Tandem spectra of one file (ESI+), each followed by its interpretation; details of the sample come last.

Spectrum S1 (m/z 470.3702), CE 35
Top: 470.3720 [precursor]. Mid: 114.0919 [C6H12NO+],209.1657 [C12H21N2O+],227.1764 [C12H23N2O2+],357.2876 [C18H37N4O3+]. Low: 69.0701 [C5H9+],96.0813 [C6H10N+],113.1075 [C6H13N2+],131.1182 [C6H15N2O+],226.1921 [C12H24N3O+],228.1603 [C12H22NO3+],244.2031 [C12H26N3O2+],322.2507 [C18H32N3O2+],339.2770 [C18H35N4O2+],340.2604 [C18H34N3O3+],435.3347 [C24H43N4O3+],452.3607 [C24H46N5O3+],453.3448 [C24H45N4O4+].
Identity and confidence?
Composition C24H48N5O4+; not identified further. Retention 6.3 min.

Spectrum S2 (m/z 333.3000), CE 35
Top: 59.0496 [C3H7O+],71.0859 [C5H11+],79.0978. High: 69.9268.
Annotation?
Composition C19H41O4+; not identified further. Retention 21.4 min.
Candidates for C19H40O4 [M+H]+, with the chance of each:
  CC(COC(C)COC(C)C(C)C)OCC(C)OC(C)C(C)C 0.15
  CC(COCC(C)(C)C)OCC(C)OCC(C)OCC(C)(C)C 0.03
  CCC(C)COC(C)COC(C)COC(C)COC(C)C(C)C 0.03
  something else 0.79

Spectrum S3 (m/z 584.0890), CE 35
Top: 97.0290 [C5H5O2+]. High: 405.0109 [C9H15N2O12P2+]. Mid: 114.0919 [C6H12NO+],228.1604 [C12H22NO3+]. Low: 66.0508,96.0812 [C6H10N+],149.9999,209.1655 [C12H21N2O+],227.0663,227.1764 [C12H23N2O2+],274.9744,322.2510,340.2611,341.2446,358.2694,463.0518,471.3572,566.4281.
Annotation?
Composition C15H28N3O17P2+; not identified further. Class: Pyrimidine nucleotides. Retention 6.2 min.

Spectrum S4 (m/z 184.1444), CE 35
Top: 80.0500 [C5H6N+]. High: 85.0765 [C4H9N2+],100.0762 [C5H10NO+],184.1452 [precursor]. Low: 57.0338 [C3H5O+],72.0448 [C3H6NO+],122.9259,125.1079 [C7H13N2+].
Annotation?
Composition C9H18N3O+; not identified further. Retention 6.3 min.

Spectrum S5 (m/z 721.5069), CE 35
Top: 59.0608 [C2H7N2+]. Low: 53.0845,61.9020,133.0584,141.0299,176.8759,201.8307,272.8708.
Annotation?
Composition C44H70N2O4P+; not identified further. Another ion of the same compound would help confirm this. Retention 20.0 min.

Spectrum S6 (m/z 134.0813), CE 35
Top: 74.0605 [C3H8NO+]. High: 56.0499 [C3H6N+]. Mid: 134.0818 [precursor].
Which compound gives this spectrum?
Likely formula C5H11NO3 ([M+H]+, ion C5H12NO3+). Class: Carboxylic acids and derivatives. Retention 6.1 min.
Candidates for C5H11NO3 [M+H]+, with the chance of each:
  methyl (2S)-2-amino-4-hydroxybutanoate, COC(=O)C(N)CCO (in silico) 0.13
  methyl (2S,3S)-2-amino-3-hydroxybutanoate, COC(=O)C(N)C(C)O 0.05
  something else 0.82

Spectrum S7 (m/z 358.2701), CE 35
Top: 358.2716 [precursor]. High: 114.0920 [C6H12NO+]. Mid: 96.0813 [C6H10N+],228.1606 [C12H22NO3+],245.1868 [C12H25N2O3+]. Low: 69.0704 [C5H9+],79.0545 [C6H7+],88.0219,97.0651,113.1076 [C6H13N2+],115.0758,116.0535,132.1026 [C6H14NO2+],209.1656 [C12H21N2O+],227.1765 [C12H23N2O2+],322.2503,340.2608 [C18H34N3O3+],341.2445 [C18H33N2O4+].
What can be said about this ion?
Composition C18H36N3O4+; not identified further. Retention 6.2 min.

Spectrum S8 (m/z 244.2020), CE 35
Top: 114.0919 [C6H12NO+]. High: 227.1764 [C12H23N2O2+],244.2029 [precursor]. Mid: 69.0703 [C5H9+],96.0813 [C6H10N+],131.1183 [C6H15N2O+]. Low: 71.0859,72.0812 [C4H10N+],79.0545 [C6H7+],82.0438,94.9301,97.0651 [C6H9O+],112.8961,113.1076,209.1652.
Annotation?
Composition C12H26N3O2+; not identified further. Retention 6.6 min.

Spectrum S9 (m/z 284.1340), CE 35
Top: 284.1352 [precursor]. High: 69.0339 [C4H5O+],88.0398 [C3H6NO2+],99.0446 [C5H7O2+],122.0817 [C4H12NO3+],146.0816 [C6H12NO3+],248.1136 [C10H18NO6+],266.1245 [C10H20NO7+]. Mid: 57.0338 [C3H5O+],68.0498 [C4H6N+],80.0498 [C5H6N+],97.0288 [C5H5O2+],98.0603 [C5H8NO+],104.0708 [C4H10NO2+],110.0718,117.0551 [C5H9O3+],128.0710 [C6H10NO2+],230.1032 [C10H16NO5+].
Identity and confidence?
Likely formula C10H21NO8 ([M+H]+, ion C10H22NO8+). Retention 6.1 min.

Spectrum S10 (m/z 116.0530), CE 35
Top: 59.9905 [CH2NS+]. High: 54.0563,60.0021,70.0655 [C4H8N+],71.0723,74.9534,88.0221 [C3H6NS+],100.9902.
Identity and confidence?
Likely formula C5H9NS ([M+H]+, ion C5H10NS+). Retention 19.8 min.
Candidates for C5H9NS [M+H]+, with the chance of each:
  Butyl isothiocyanate, CCCCN=C=S 0.44
  2-isothiocyanatobutane, CCC(C)N=C=S 0.14
  Isobutyl isothiocyanate, CC(C)CN=C=S 0.08
  something else 0.34

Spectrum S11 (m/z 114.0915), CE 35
Top: 114.0919 [precursor]. Mid: 69.0703 [C5H9+],79.0547 [C6H7+]. Low: 51.9384,67.0545 [C5H7+],68.0498 [C4H6N+],71.0382,72.0811 [C4H10N+],73.0083,95.0494,96.0812 [C6H10N+],97.0652 [C6H9O+].
Annotation?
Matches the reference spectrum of Caprolactam. Formula C6H11NO, ion [M+H]+, structure O=C1CCCCCN1. Alternative with the same formula: Cyclohexanone oxime (ON=C1CCCCC1). Retention 8.9 min.

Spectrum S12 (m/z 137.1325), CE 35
Top: 81.0702 [C6H9+]. High: 95.0859 [C7H11+]. Mid: 70.9146,83.9179.
What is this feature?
Composition C10H17+; not identified further. Retention 18.2 min.

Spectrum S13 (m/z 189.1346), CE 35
Top: 84.0813 [C5H10N+]. High: 129.1028 [C6H13N2O+]. Mid: 70.0656 [C4H8N+],130.0869 [C6H12NO2+]. Low: 60.0560,67.0547,126.0919,147.1134,189.1352 [precursor].
Which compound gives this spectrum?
Composition C7H17N4O2+; not identified further. Class: Carboxylic acids and derivatives. Retention 6.3 min.

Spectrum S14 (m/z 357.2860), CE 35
Top: 357.2875 [precursor]. High: 114.0919 [C6H12NO+],227.1764 [C12H23N2O2+]. Mid: 96.0813 [C6H10N+],244.2030 [C12H26N3O2+]. Low: 69.0701 [C5H9+],79.0545 [C6H7+],113.1076 [C6H13N2+],131.1184 [C6H15N2O+],209.1656 [C12H21N2O+],226.1927 [C12H24N3O+],322.2509,339.2768 [C18H35N4O2+],340.2610 [C18H34N3O3+].
Identity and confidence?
Likely formula C18H36N4O3 ([M+H]+, ion C18H37N4O3+). Retention 6.4 min.
Candidates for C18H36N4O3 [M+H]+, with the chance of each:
  NCCCCCC(=O)NCCCCCC(=O)NCCCCCC(N)=O (in silico) 0.21
  something else 0.79

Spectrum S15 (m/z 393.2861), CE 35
Top: 376.2610 [C21H34N3O3+]. High: 57.0703 [C4H9+]. Mid: 209.1293 [C11H17N2O2+],245.9553,275.1773 [C16H23N2O2+],292.2030 [C16H26N3O2+],302.1877. Low: 59.9113,126.0552,148.0608,172.0632,202.9184,218.1291 [C12H16N3O+],223.9486,244.8742,293.1866 [C16H25N2O3+],337.2639,356.7848.
Best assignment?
Likely formula C21H33N3O3 ([M+NH4]+, ion C21H37N4O3+). Retention 6.1 min.
Candidates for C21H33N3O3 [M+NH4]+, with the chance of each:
  CC(C)(C)C(=O)Nc1cc(NC(=O)C(C)(C)C)cc(NC(=O)C(C)(C)C)c1 0.46
  CC(C)CC(=O)Nc1cc(NC(=O)C(C)(C)C)cc(NC(=O)C(C)(C)C)c1 0.03
  CC(C)(C)C(=O)Nc1ccc(NC(=O)C(C)(C)C)c(NC(=O)C(C)(C)C)c1 0.03
  something else 0.48

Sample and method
Source: Vibrio cholerae
Mass spectrometer: Thermo Fusion Orbitrap
Method: hilic pos
Material: bacterial cells
Strain: N16961 background
This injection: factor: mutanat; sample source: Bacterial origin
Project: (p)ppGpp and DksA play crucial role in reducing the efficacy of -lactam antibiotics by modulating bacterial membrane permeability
